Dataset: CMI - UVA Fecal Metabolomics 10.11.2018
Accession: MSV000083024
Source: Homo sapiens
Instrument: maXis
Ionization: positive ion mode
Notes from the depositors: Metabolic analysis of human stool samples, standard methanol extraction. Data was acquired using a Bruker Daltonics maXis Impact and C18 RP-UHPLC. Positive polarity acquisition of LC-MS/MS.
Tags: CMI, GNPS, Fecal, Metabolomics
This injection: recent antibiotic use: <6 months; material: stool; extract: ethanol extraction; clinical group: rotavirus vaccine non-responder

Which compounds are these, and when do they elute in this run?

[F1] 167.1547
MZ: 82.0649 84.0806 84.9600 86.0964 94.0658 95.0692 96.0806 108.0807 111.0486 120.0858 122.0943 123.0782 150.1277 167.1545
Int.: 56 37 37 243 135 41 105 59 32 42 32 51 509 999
The ion is C10H19N2+. RT 2.8 min.
Peak assignments: 82.0649 C5H8N+ (C5H11N lost); 84.0806 C5H10N+ (C5H9N lost); 86.0964 C5H12N+ (C5H7N lost); 94.0658 C6H8N+ (C4H11N lost); 96.0806 C6H10N+ (C4H9N lost); 108.0807 C7H10N+ (C3H9N lost); 150.1277 C10H16N+ (NH3 lost); 167.1545 precursor

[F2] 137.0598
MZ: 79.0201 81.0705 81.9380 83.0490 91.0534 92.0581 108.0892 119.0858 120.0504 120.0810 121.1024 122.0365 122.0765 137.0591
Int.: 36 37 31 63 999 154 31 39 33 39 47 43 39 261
Ion C8H9O2+, likely [M+H]+ of C8H8O2; structure open. RT 3.0 min.
Peak assignments: 83.0490 C5H7O+ (C3H2O lost); 91.0534 C7H7+ (CH2O2 lost); 137.0591 precursor
Chance of each structure for C8H8O2 [M+H]+: Phenylacetic acid, O=C(O)Cc1ccccc1: 13%; not listed: 87%

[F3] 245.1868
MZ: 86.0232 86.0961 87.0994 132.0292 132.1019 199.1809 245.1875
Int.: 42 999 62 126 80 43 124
The ion is C12H25N2O3+. Likely class: Carboxylic acids and derivatives. RT 2.7 min.
Peak assignments: 86.0232 C3H4NO2+; 86.0961 C5H12N+; 132.1019 C6H14NO2+; 199.1809 C11H23N2O+ (CH2O2 lost); 245.1875 precursor

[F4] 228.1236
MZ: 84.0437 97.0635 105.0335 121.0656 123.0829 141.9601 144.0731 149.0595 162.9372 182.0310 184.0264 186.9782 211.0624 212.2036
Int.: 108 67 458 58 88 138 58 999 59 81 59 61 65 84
The ion is C11H18NO4+. RT 2.1 min.
Peak assignments: 84.0437 C4H6NO+; 105.0335 C7H5O+; 121.0656 C8H9O+; 149.0595 C9H9O2+ (C2H9NO2 lost)
Chance of each structure for C11H14O4 [M+NH4]+: 2-(2-Hydroxyethoxy)ethyl benzoate, O=C(OCCOCCO)c1ccccc1: 14%; not listed: 86%

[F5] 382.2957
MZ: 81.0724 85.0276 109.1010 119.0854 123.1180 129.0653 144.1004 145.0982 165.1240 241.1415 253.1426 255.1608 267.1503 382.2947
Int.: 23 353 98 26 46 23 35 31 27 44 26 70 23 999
The ion is C22H40NO4+. Likely class: Fatty Acyls. RT 4.1 min.
Peak assignments: 85.0276 C4H5O2+; 109.1010 C8H13+; 119.0854 C9H11+; 123.1180 C9H15+; 382.2947 precursor

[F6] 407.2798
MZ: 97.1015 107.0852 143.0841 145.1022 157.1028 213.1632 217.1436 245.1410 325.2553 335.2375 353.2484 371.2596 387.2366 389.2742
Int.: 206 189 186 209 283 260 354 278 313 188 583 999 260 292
The ion is C24H39O5+. Likely class: Steroids and steroid derivatives. RT 3.4 min.
Peak assignments: 97.1015 C7H13+; 107.0852 C8H11+; 145.1022 C11H13+; 213.1632 C16H21+; 217.1436 C11H21O4+; 335.2375 C24H31O+ (H8O4 lost); 353.2484 C24H33O2+ (3 H2O lost); 371.2596 C24H35O3+ (2 H2O lost)

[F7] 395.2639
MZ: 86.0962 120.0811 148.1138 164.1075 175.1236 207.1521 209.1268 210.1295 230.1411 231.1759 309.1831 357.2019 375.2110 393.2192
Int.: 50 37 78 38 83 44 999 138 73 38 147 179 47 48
C9H18N2O2, seen as [2M+Na]+; assigned to N-(5-acetamidopentyl)acetamide, CC(=O)NCCCCCNC(C)=O. Likely class: Carboxylic acids and derivatives. This ion alone may not settle the call. RT 2.6 min.
Peak assignments: 86.0962 C5H12N+; 175.1236 C11H15N2+; 209.1268 C9H18N2NaO2+

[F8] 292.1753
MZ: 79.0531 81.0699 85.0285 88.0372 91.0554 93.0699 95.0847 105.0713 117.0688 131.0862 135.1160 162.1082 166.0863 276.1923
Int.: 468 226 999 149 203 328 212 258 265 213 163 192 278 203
acylcarnitine; CAR 6:0;O2; C13H25NO6; [M+H]+. RT 3.1 min.
Peak assignments: 81.0699 C6H9+; 85.0285 C4H5O2+; 93.0699 C7H9+; 95.0847 C7H11+; 131.0862 C10H11+

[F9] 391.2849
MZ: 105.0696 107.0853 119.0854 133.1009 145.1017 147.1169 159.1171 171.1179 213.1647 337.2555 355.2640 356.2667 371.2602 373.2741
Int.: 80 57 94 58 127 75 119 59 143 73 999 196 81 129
Neutral formula C24H40O5 ([M+H-H2O]+); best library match cholic acid, SMILES CC(CCC(=O)O)C1CCC2C3C(O)CC4CC(O)CCC4(C)C3CC(O)C12C. (Lipids and lipid-like molecules / Steroids and steroid derivatives). RT 3.9 min.
Peak assignments: 105.0696 C8H9+; 107.0853 C8H11+; 119.0854 C9H11+; 133.1009 C10H13+; 145.1017 C11H13+; 147.1169 C11H15+; 159.1171 C12H15+; 171.1179 C13H15+; 213.1647 C16H21+; 355.2640 C24H35O2+ (2 H2O lost); 373.2741 C24H37O3+ (H2O lost)

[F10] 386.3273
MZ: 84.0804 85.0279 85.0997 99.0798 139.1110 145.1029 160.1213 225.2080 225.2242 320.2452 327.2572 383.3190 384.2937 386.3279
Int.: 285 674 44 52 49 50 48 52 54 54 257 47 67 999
The ion is C22H44NO4+. Likely class: Fatty Acyls. RT 4.9 min.
Peak assignments: 84.0804 C5H10N+; 85.0279 C4H5O2+; 99.0798 C6H11O+; 139.1110 C9H15O+; 386.3279 precursor

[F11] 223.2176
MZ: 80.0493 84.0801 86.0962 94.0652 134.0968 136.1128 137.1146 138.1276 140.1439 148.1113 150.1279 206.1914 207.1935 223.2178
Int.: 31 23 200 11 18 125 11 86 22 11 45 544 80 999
Ion C14H27N2+, likely [M+H]+ of C14H26N2; structure open. RT 3.4 min.
Peak assignments: 80.0493 C5H6N+; 84.0801 C5H10N+; 86.0962 C5H12N+; 136.1128 C9H14N+ (C5H13N lost); 138.1276 C9H16N+ (C5H11N lost); 140.1439 C9H18N+ (C5H9N lost); 150.1279 C10H16N+ (C4H11N lost); 206.1914 C14H24N+ (NH3 lost); 223.2178 precursor

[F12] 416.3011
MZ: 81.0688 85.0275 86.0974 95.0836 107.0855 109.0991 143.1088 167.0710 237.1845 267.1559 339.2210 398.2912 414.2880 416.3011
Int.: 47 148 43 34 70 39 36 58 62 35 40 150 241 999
[M+H]+ of CAR 15:1;O2, C22H41NO6 (rule-based lipid annotation). RT 3.0 min.
Peak assignments: 86.0974 C5H12N+; 107.0855 C8H11+; 167.0710 C9H11O3+; 237.1845 C15H25O2+; 398.2912 C22H40NO5+ (H2O lost); 416.3011 precursor

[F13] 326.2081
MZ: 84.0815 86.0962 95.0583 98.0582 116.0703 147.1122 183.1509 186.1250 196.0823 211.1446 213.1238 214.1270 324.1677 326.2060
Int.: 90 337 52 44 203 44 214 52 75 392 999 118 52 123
Ion C16H28N3O4+, likely [M+H]+ of C16H27N3O4; structure open. RT 2.5 min.
Peak assignments: 84.0815 C5H10N+; 86.0962 C5H12N+; 116.0703 C5H10NO2+; 147.1122 C6H15N2O2+; 211.1446 C11H19N2O2+; 213.1238 C10H17N2O3+; 326.2060 precursor
Chance of each structure for C16H27N3O4 [M+H]+: Ile-Pro-Pro, CCC(C)C(N)C(=O)N1CCCC1C(=O)N1CCCC1C(=O)O: 38%; Leu-Pro-Pro, CC(C)CC(N)C(=O)N1CCCC1C(=O)N1CCCC1C(=O)O: 34%; not listed: 28%

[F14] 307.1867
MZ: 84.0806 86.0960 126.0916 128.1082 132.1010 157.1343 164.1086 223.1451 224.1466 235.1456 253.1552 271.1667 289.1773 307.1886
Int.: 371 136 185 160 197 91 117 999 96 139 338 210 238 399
Ion C13H27N2O6+, likely [M+H]+ of C13H26N2O6; structure open. Likely class: Organooxygen compounds. RT 0.5 min.
Peak assignments: 84.0806 C5H10N+; 86.0960 C5H12N+; 126.0916 C7H12NO+; 128.1082 C7H14NO+; 157.1343 C8H17N2O+; 223.1451 C12H19N2O2+ (CH8O4 lost); 235.1456 C13H19N2O2+ (H8O4 lost); 253.1552 C13H21N2O3+ (3 H2O lost); 271.1667 C13H23N2O4+ (2 H2O lost); 289.1773 C13H25N2O5+ (H2O lost); 307.1886 precursor
Chance of each structure for C13H26N2O6 [M+H]+: CC(=O)NCCCCCNCC(=O)C(O)C(O)C(O)CO (in silico): 18%; CC(=O)NCCCCCNCC1(O)OC(CO)C(O)C1O (in silico): 3%; not listed: 79%

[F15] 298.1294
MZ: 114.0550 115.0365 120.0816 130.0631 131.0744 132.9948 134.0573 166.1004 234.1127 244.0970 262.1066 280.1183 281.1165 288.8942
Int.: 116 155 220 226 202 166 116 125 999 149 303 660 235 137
The ion is C14H20NO6+. RT 1.7 min.
Peak assignments: 114.0550 C5H8NO2+; 120.0816 C8H10N+; 234.1127 C13H16NO3+ (CH2O2 + H2O lost); 244.0970 C14H14NO3+ (3 H2O lost); 280.1183 C14H18NO5+ (H2O lost)
Chance of each structure for C14H19NO6 [M+H]+: COc1ccc(C=NC2C(O)OC(CO)C(O)C2O)cc1: 31%; CC(=O)NC(C(=O)c1ccccc1)C(O)C(O)C(O)CO: 5%; not listed: 64%

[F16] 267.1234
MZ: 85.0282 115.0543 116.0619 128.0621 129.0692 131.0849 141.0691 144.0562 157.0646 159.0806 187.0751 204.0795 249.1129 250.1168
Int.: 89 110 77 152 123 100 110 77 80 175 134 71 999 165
The ion is C14H19O5+. RT 2.9 min.
Peak assignments: 85.0282 C4H5O2+; 115.0543 C9H7+; 128.0621 C10H8+•; 129.0692 C10H9+; 131.0849 C10H11+; 141.0691 C11H9+; 157.0646 C11H9O+; 159.0806 C11H11O+; 187.0751 C12H11O2+ (C2H8O3 lost); 249.1129 C14H17O4+ (H2O lost)

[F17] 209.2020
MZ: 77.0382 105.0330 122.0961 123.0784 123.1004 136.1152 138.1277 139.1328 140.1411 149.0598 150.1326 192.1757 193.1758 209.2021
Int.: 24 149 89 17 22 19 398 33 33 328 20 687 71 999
The ion is C13H25N2+. RT 3.3 min.
Peak assignments: 122.0961 C8H12N+ (C5H13N lost); 138.1277 C9H16N+ (C4H9N lost); 192.1757 C13H22N+ (NH3 lost); 209.2021 precursor

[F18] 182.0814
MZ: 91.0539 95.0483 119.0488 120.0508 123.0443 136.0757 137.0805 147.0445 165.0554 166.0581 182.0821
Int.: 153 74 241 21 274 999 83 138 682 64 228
The ion is C9H12NO3+. Likely class: Carboxylic acids and derivatives. RT 0.5 min.
Peak assignments: 91.0539 C7H7+ (C2H5NO3 lost); 119.0488 C8H7O+ (CH5NO2 lost); 123.0443 C7H7O2+ (C2H5NO lost); 136.0757 C8H10NO+ (CH2O2 lost); 147.0445 C9H7O2+ (H2O + NH3 lost); 165.0554 C9H9O3+ (NH3 lost); 182.0821 precursor

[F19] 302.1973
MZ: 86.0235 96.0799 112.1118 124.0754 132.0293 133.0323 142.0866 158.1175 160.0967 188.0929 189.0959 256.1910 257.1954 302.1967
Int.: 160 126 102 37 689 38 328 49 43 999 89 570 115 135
Ion C15H28NO5+, likely [M+H]+ of C15H27NO5; structure open. Likely class: Carboxylic acids and derivatives. RT 3.0 min.
Peak assignments: 86.0235 C3H4NO2+; 112.1118 C7H14N+; 132.0293 C4H6NO4+; 142.0866 C7H12NO2+; 158.1175 C8H16NO2+; 160.0967 C7H14NO3+; 188.0929 C8H14NO4+; 256.1910 C14H26NO3+ (CH2O2 lost); 302.1967 precursor

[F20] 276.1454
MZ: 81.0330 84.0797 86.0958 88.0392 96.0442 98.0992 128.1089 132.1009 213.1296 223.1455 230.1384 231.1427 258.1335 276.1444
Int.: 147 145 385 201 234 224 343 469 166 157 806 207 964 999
The ion is C12H22NO6+. Likely class: Carboxylic acids and derivatives. RT 0.7 min.
Peak assignments: 81.0330 C5H5O+; 86.0958 C5H12N+; 88.0392 C3H6NO2+; 96.0442 C5H6NO+; 230.1384 C11H20NO4+ (CH2O2 lost); 258.1335 C12H20NO5+ (H2O lost); 276.1444 precursor

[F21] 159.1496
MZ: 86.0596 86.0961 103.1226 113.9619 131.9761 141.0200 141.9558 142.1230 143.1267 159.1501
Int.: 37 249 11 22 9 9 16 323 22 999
C8H18N2O, seen as [M+H]+; assigned to C3:0 Cadaverine, CCC(=O)NCCCCCN. Likely class: Carboxylic acids and derivatives. RT 0.6 min.
Peak assignments: 86.0596 C4H8NO+ (C4H11N lost); 86.0961 C5H12N+ (C3H7NO lost); 142.1230 C8H16NO+ (NH3 lost); 159.1501 precursor
Chance of each structure for C8H18N2O [M+H]+: C3:0 Cadaverine, CCC(=O)NCCCCCN: 95%; not listed: 5%

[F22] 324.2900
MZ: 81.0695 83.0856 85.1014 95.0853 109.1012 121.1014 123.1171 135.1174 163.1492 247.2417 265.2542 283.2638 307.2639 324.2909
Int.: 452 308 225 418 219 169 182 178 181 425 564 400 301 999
The ion is C20H38NO2+. RT 5.9 min.
Peak assignments: 81.0695 C6H9+; 83.0856 C6H11+; 85.1014 C6H13+; 95.0853 C7H11+; 109.1012 C8H13+; 121.1014 C9H13+; 123.1171 C9H15+; 135.1174 C10H15+; 163.1492 C12H19+; 247.2417 C18H31+ (C2H7NO2 lost); 265.2542 C18H33O+ (C2H5NO lost); 283.2638 C18H35O2+ (C2H3N lost); 307.2639 C20H35O2+ (NH3 lost); 324.2909 precursor

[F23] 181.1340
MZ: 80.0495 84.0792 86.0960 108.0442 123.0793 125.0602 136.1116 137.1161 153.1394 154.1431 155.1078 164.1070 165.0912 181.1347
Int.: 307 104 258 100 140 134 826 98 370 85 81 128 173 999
The ion is C10H17N2O+. RT 2.7 min.
Peak assignments: 80.0495 C5H6N+; 86.0960 C5H12N+ (C5H5NO lost); 108.0442 C6H6NO+ (C4H11N lost); 136.1116 C9H14N+ (CH3NO lost); 153.1394 C9H17N2+ (CO lost); 164.1070 C10H14NO+ (NH3 lost); 181.1347 precursor

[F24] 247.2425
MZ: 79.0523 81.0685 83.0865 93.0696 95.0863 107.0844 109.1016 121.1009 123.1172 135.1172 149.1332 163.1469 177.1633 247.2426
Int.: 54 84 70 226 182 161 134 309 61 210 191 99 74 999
The ion is C18H31+. RT 5.9 min.
Peak assignments: 83.0865 C6H11+; 93.0696 C7H9+; 95.0863 C7H11+; 109.1016 C8H13+; 121.1009 C9H13+; 123.1172 C9H15+; 135.1172 C10H15+; 149.1332 C11H17+ (C7H14 lost); 177.1633 C13H21+ (C5H10 lost); 247.2426 precursor

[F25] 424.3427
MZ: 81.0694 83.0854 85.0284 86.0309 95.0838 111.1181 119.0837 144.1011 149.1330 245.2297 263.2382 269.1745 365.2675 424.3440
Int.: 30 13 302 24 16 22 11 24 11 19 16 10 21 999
CAR 18:2, C25H45NO4, [M+H]+; acylcarnitine by its class-specific fragments. RT 5.1 min.
Peak assignments: 81.0694 C6H9+; 83.0854 C6H11+; 85.0284 C4H5O2+; 263.2382 C18H31O+; 424.3440 precursor

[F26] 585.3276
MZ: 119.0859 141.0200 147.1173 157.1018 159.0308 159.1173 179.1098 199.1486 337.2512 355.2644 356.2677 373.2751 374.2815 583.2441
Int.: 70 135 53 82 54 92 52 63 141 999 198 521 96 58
The ion is C30H49O11+. Likely class: Steroids and steroid derivatives. RT 3.7 min.
Peak assignments: 119.0859 C9H11+; 147.1173 C11H15+; 157.1018 C12H13+; 159.1173 C12H15+; 199.1486 C15H19+; 355.2644 C24H35O2+; 373.2751 C24H37O3+
Chance of each structure for C30H48O11 [M+H]+: hyocholate 6-O-(beta-glucuronate), CC(CCC(=O)O)C1CCC2C3C(O)C(OC4OC(C(=O)O)C(O)C(O)C4O)C4CC(O)CCC4(C)C3CCC12C: 8%; CC(CCC(=O)O)C1CCC2C3C(OC4OC(C(=O)O)C(O)C(O)C4O)C(O)C4CC(O)CCC4(C)C3CCC12C: 6%; not listed: 86%

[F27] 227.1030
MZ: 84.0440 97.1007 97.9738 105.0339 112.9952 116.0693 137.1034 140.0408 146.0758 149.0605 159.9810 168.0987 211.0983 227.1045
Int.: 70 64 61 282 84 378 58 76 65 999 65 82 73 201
The ion is C10H15N2O4+. RT 2.4 min.
Peak assignments: 84.0440 C4H6NO+; 97.1007 C7H13+; 105.0339 C7H5O+; 149.0605 C9H9O2+ (CH6N2O2 lost); 227.1045 precursor

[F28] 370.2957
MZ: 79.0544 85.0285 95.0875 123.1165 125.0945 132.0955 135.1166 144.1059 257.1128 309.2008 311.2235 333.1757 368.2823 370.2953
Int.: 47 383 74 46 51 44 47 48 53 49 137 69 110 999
The ion is C21H40NO4+. RT 4.3 min.
Peak assignments: 79.0544 C6H7+; 85.0285 C4H5O2+; 123.1165 C9H15+; 135.1166 C10H15+; 311.2235 C18H31O4+ (C3H9N lost); 370.2953 precursor

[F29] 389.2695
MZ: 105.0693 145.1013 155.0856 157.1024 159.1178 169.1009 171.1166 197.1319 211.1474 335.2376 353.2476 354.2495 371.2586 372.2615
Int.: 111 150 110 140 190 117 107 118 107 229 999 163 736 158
The ion is C24H37O4+. Likely class: Steroids and steroid derivatives. RT 3.2 min.
Peak assignments: 105.0693 C8H9+; 145.1013 C11H13+; 155.0856 C12H11+; 157.1024 C12H13+; 159.1178 C12H15+; 169.1009 C13H13+; 171.1166 C13H15+; 197.1319 C15H17+; 335.2376 C24H31O+ (3 H2O lost); 353.2476 C24H33O2+ (2 H2O lost); 371.2586 C24H35O3+ (H2O lost)

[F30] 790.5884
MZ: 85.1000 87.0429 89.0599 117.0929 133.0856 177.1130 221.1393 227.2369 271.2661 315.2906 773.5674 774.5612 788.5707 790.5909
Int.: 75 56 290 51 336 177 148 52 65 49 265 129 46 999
The ion is C39H84NO14+. Likely class: Organooxygen compounds. RT 5.8 min.
Peak assignments: 89.0599 C4H9O2+; 133.0856 C6H13O3+; 177.1130 C8H17O4+; 221.1393 C10H21O5+; 227.2369 C15H31O+; 315.2906 C19H39O3+; 774.5612 C38H80NO14+ (CH4 lost); 790.5909 precursor

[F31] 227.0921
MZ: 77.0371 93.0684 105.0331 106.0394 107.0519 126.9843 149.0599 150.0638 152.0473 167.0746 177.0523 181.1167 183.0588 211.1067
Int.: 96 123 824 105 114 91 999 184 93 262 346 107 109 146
The ion is C11H15O5+. RT 1.2 min.
Peak assignments: 105.0331 C7H5O+; 149.0599 C9H9O2+ (C2H6O3 lost)
Chance of each structure for C11H14O5 [M+H]+: Genipin, COC(=O)C1=COC(O)C2C(CO)=CCC12: 26%; COC(=O)C1=COC(O)C2C1CC1OC12C: 8%; COC(=O)C1=COC2OCC3(O)CCC1C23 (in silico): 3%; not listed: 63%
